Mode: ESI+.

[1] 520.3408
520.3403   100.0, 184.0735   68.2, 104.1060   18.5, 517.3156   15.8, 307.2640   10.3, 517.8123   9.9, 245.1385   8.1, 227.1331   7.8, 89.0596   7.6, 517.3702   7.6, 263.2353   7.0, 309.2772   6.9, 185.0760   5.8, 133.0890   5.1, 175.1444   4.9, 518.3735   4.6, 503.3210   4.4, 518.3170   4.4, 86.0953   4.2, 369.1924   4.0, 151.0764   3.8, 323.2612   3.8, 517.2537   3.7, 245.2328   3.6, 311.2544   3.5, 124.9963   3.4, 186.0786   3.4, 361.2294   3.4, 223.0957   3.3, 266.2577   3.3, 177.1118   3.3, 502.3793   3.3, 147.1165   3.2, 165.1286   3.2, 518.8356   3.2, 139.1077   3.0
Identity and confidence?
Fragments are those of a lysophosphatidylcholine. Mass fits LPC 18:2, C26H50NO7P, as [M+H]+. It comes off at 353 s.
Fragment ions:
- 520.3403: C26H51NO7P+ precursor
- 309.2772: C20H37O2+
- 223.0957: C12H15O4+
- 184.0735: C5H15NO4P+
- 147.1165: C11H15+
- 104.1060: C5H14NO+

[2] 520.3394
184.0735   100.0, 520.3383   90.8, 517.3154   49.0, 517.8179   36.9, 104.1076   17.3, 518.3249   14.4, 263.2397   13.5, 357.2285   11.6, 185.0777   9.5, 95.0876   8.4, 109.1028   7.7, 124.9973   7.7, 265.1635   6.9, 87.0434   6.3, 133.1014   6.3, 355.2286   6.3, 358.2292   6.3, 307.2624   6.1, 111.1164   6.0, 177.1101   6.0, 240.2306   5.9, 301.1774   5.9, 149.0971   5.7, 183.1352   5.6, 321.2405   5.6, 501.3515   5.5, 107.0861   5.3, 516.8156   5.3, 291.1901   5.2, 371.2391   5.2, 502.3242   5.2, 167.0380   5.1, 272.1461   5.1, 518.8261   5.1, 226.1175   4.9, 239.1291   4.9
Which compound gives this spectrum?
Lipid: LPC 18:2 (C26H50NO7P, [M+H]+). The chain is known only by its carbons and double bonds. It comes off at 351 s.
Fragment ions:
- 520.3383: C26H51NO7P+ precursor
- 307.2624: C20H35O2+
- 301.1774: C12H30O6P+
- 184.0735: C5H15NO4P+
- 111.1164: C8H15+
- 107.0861: C8H11+
- 104.1076: C5H14NO+
- 87.0434: C4H7O2+

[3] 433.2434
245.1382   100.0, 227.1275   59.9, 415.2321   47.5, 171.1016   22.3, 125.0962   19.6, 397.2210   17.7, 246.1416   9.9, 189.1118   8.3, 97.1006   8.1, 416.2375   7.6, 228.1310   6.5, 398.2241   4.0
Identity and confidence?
Best ion formula, uncertain: C21H37O9+. It comes off at 247 s.
Fragment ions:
- 415.2321: C21H35O8+ loss of H2O
- 397.2210: C21H33O7+ loss of 2 H2O
- 245.1382: C12H21O5+
- 227.1275: C12H19O4+
- 189.1118: C9H17O4+
- 171.1016: C9H15O3+
- 125.0962: C8H13O+
- 97.1006: C7H13+

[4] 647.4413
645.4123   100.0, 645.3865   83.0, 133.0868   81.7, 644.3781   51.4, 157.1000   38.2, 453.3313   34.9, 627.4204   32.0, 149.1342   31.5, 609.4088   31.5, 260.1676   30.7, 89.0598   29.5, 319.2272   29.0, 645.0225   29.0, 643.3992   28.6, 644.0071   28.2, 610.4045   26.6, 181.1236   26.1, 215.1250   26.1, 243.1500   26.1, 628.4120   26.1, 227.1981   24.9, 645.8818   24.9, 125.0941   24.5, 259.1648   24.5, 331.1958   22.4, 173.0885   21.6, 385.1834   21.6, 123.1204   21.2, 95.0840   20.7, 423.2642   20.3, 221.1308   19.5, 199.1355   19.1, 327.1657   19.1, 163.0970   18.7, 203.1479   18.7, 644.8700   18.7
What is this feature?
Unknown. It comes off at 333 s.

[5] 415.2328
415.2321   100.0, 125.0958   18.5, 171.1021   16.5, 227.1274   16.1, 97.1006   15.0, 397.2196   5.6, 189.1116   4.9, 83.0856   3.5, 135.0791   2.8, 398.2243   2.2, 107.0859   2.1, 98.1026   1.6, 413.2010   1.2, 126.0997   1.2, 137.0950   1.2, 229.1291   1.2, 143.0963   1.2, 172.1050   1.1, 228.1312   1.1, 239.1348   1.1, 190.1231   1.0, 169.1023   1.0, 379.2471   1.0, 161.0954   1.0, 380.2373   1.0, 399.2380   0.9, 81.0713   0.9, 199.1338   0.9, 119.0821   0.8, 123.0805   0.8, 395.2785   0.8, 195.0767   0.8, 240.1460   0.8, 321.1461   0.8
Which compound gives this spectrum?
Composition C21H35O8+; not identified further. May be an in-source fragment. It comes off at 251 s.
Fragment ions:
- 415.2321: C21H35O8+ precursor
- 227.1274: C12H19O4+
- 189.1116: C9H17O4+
- 171.1021: C9H15O3+
- 161.0954: C11H13O+
- 137.0950: C9H13O+
- 125.0958: C8H13O+
- 123.0805: C8H11O+
- 107.0859: C8H11+
- 97.1006: C7H13+
- 83.0856: C6H11+

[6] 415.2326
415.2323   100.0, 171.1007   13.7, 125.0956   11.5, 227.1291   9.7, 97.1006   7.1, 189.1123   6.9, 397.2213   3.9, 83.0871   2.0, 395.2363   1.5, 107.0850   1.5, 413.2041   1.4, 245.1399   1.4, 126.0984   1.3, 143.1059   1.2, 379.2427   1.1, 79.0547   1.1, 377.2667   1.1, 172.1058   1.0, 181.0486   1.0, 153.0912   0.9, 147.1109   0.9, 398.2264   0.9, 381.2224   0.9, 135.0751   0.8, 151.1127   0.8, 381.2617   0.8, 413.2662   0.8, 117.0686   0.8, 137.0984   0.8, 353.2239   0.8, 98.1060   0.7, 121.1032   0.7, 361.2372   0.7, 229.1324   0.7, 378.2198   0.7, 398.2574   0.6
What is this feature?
Composition C21H35O8+; not identified further. May be an in-source fragment. It comes off at 247 s.
Fragment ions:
- 415.2323: C21H35O8+ precursor
- 397.2213: C21H33O7+ loss of H2O
- 189.1123: C9H17O4+
- 181.0486: C9H9O4+
- 171.1007: C9H15O3+
- 153.0912: C9H13O2+
- 143.1059: C8H15O2+
- 125.0956: C8H13O+
- 107.0850: C8H11+
- 97.1006: C7H13+
- 79.0547: C6H7+

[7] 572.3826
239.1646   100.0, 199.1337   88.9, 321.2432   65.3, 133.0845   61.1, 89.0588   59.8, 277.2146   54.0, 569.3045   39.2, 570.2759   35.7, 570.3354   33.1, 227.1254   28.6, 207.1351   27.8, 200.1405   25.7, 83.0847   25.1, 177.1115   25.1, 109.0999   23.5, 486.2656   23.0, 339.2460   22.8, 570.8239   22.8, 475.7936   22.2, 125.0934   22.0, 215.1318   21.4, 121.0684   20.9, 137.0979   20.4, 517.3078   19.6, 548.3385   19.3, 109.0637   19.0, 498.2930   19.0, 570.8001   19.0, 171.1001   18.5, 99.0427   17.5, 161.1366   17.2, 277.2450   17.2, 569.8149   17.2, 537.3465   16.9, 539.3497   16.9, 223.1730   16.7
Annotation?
Unknown. It comes off at 261 s.

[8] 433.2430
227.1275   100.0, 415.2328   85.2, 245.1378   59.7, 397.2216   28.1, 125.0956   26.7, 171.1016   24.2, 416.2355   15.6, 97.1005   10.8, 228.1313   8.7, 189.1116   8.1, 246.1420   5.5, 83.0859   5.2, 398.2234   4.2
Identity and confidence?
Best ion formula, uncertain: C21H37O9+. It comes off at 252 s.
Fragment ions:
- 415.2328: C21H35O8+ loss of H2O
- 397.2216: C21H33O7+ loss of 2 H2O
- 245.1378: C12H21O5+
- 227.1275: C12H19O4+
- 189.1116: C9H17O4+
- 171.1016: C9H15O3+
- 125.0956: C8H13O+
- 97.1005: C7H13+
- 83.0859: C6H11+

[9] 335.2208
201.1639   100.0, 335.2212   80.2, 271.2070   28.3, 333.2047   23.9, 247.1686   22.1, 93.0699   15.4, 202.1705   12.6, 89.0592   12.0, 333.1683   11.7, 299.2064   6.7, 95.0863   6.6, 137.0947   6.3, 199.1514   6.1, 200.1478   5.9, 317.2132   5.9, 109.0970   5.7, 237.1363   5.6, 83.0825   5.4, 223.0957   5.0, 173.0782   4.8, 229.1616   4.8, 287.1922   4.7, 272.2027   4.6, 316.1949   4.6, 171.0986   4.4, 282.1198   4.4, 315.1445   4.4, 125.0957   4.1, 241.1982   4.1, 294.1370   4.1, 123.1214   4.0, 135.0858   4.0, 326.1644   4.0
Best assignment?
Composition C20H31O4+; not identified further. It comes off at 291 s.
Fragment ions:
- 335.2212: C20H31O4+ precursor
- 247.1686: C16H23O2+ loss of C4H8O2
- 223.0957: C12H15O4+
- 202.1705: C15H22+•
- 201.1639: C15H21+
- 125.0957: C8H13O+
- 95.0863: C7H11+
- 93.0699: C7H9+

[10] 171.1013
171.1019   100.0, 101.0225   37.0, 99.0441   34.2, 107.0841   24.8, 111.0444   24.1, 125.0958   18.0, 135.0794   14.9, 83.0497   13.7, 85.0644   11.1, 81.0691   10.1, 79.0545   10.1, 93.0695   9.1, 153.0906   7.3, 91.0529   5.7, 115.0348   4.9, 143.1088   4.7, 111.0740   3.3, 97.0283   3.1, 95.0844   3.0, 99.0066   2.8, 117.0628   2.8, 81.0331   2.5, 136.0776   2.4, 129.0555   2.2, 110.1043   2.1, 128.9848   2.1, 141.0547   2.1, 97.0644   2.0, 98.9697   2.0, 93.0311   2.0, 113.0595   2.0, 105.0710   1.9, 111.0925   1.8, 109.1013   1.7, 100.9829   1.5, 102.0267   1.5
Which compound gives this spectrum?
Ion C9H15O3+, likely [M+H]+ of C9H14O3; structure open. It comes off at 232 s.
Fragment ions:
- 171.1019: C9H15O3+ precursor
- 153.0906: C9H13O2+ loss of H2O
- 141.0547: C7H9O3+ loss of C2H6
- 135.0794: C9H11O+ loss of 2 H2O
- 125.0958: C8H13O+ loss of CH2O2
- 113.0595: C6H9O2+ loss of C3H6O
- 111.0444: C6H7O2+ loss of C3H8O
- 109.1013: C8H13+ loss of CH2O3
- 101.0225: C4H5O3+ loss of C5H10
- 99.0441: C5H7O2+ loss of C4H8O
- 99.0066: C4H3O3+ loss of C5H12
- 97.0644: C6H9O+ loss of C3H6O2
- 97.0283: C5H5O2+ loss of C4H10O
- 95.0844: C7H11+ loss of C2H4O3
- 93.0695: C7H9+ loss of C2H6O3
- 85.0644: C5H9O+ loss of C4H6O2
- 83.0497: C5H7O+ loss of C4H8O2
- 81.0691: C6H9+ loss of C3H6O3
- 81.0331: C5H5O+ loss of C4H10O2
- 79.0545: C6H7+ loss of C3H8O3

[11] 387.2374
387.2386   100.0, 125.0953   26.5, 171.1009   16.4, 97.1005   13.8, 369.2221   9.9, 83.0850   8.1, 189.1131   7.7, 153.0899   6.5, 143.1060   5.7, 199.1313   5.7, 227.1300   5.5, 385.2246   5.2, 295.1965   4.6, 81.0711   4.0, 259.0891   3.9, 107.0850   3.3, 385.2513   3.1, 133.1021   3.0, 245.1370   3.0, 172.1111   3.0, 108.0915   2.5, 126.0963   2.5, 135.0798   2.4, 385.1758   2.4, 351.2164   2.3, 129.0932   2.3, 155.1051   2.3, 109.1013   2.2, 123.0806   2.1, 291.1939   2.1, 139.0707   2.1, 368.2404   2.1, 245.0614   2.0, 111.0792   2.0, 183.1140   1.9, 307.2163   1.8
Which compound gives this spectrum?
Composition C20H35O7+; not identified further. It comes off at 241 s.
Fragment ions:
- 387.2386: C20H35O7+ precursor
- 351.2164: C20H31O5+ loss of 2 H2O
- 291.1939: C18H27O3+ loss of C2H8O4
- 245.1370: C12H21O5+
- 171.1009: C9H15O3+
- 153.0899: C9H13O2+
- 143.1060: C8H15O2+
- 135.0798: C9H11O+
- 125.0953: C8H13O+
- 123.0806: C8H11O+
- 109.1013: C8H13+
- 107.0850: C8H11+
- 97.1005: C7H13+
- 83.0850: C6H11+

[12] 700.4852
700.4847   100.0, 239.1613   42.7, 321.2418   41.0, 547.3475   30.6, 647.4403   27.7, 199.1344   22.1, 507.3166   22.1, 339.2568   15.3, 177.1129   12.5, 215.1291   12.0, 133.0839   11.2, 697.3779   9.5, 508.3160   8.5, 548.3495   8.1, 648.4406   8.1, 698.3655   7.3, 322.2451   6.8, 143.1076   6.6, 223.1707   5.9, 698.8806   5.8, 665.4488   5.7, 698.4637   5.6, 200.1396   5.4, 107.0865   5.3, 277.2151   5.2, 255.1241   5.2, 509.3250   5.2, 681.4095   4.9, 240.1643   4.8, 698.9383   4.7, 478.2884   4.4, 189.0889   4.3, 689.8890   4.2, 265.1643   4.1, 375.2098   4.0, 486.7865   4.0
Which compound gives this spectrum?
No confident match or formula. It comes off at 259 s.

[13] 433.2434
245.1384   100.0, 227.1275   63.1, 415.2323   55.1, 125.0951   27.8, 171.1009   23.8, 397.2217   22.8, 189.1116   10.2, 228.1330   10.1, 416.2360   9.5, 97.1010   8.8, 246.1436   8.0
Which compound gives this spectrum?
Best ion formula, uncertain: C21H37O9+. It comes off at 248 s.
Fragment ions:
- 415.2323: C21H35O8+ loss of H2O
- 397.2217: C21H33O7+ loss of 2 H2O
- 245.1384: C12H21O5+
- 227.1275: C12H19O4+
- 189.1116: C9H17O4+
- 171.1009: C9H15O3+
- 125.0951: C8H13O+
- 97.1010: C7H13+

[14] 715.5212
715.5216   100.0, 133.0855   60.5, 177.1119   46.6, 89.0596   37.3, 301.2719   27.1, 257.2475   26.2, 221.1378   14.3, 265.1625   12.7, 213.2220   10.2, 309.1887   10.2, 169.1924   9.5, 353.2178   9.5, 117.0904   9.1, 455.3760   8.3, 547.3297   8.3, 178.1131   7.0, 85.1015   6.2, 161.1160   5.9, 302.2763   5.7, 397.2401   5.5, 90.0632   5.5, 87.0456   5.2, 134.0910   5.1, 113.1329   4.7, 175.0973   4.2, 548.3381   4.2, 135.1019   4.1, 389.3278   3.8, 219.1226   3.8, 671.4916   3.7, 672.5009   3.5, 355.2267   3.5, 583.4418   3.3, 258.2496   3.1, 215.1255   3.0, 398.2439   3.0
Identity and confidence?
Ion C36H75O13+, likely [M+H]+ of C36H74O13; structure open. It comes off at 383 s.
Fragment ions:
- 715.5216: C36H75O13+ precursor
- 671.4916: C34H71O12+ loss of C2H4O
- 583.4418: C30H63O10+
- 547.3297: C24H51O13+
- 355.2267: C23H31O3+
- 257.2475: C16H33O2+
- 221.1378: C10H21O5+
- 219.1226: C10H19O5+
- 161.1160: C8H17O3+
- 135.1019: C6H15O3+
- 117.0904: C6H13O2+
- 113.1329: C8H17+
- 89.0596: C4H9O2+
- 85.1015: C6H13+
Structure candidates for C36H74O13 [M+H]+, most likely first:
- CCCCCCCCCCCCOCCOCCOCCOCCOCCOCCOCCOCCOCCOCCOCCOCCO: 0.30
- not listed: 0.70

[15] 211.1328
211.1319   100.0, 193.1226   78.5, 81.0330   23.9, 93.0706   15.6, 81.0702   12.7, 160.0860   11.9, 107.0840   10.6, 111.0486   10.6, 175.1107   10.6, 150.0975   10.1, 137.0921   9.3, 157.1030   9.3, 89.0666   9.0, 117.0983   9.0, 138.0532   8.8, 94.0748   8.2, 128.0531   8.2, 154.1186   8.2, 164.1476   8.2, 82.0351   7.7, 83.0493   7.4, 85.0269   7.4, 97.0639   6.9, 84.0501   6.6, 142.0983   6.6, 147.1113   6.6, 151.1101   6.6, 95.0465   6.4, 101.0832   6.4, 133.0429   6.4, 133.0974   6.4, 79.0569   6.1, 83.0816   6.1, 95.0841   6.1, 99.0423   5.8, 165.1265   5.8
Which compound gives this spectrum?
Composition C12H19O3+; not identified further. It comes off at 257 s.
Fragment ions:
- 211.1319: C12H19O3+ precursor
- 193.1226: C12H17O2+ loss of H2O
- 175.1107: C12H15O+ loss of 2 H2O
- 165.1265: C11H17O+ loss of CH2O2
- 97.0639: C6H9O+
- 93.0706: C7H9+
- 83.0493: C5H7O+
- 81.0702: C6H9+
- 81.0330: C5H5O+

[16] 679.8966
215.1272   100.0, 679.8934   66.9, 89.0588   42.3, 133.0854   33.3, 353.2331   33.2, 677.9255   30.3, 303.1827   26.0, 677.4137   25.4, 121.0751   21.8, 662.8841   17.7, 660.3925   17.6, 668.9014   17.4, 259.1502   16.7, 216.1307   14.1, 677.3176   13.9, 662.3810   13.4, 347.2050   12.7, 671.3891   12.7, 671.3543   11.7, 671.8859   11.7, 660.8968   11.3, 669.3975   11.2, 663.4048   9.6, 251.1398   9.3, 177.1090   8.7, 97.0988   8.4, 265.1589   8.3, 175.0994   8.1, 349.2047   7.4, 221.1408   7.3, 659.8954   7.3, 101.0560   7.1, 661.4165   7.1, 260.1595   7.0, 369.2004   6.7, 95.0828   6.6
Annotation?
Unassigned. It comes off at 243 s.

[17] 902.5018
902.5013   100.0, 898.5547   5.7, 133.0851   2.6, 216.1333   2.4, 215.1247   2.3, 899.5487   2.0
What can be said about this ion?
Unknown. It comes off at 228 s.

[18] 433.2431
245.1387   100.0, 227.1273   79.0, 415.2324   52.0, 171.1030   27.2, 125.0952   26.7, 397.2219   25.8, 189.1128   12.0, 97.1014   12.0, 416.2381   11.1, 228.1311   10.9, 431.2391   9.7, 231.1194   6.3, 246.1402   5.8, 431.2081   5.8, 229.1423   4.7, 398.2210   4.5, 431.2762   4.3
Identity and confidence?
Best ion formula, uncertain: C21H37O9+. It comes off at 249 s.
Fragment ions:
- 415.2324: C21H35O8+ loss of H2O
- 397.2219: C21H33O7+ loss of 2 H2O
- 245.1387: C12H21O5+
- 229.1423: C12H21O4+
- 227.1273: C12H19O4+
- 189.1128: C9H17O4+
- 125.0952: C8H13O+
- 97.1014: C7H13+
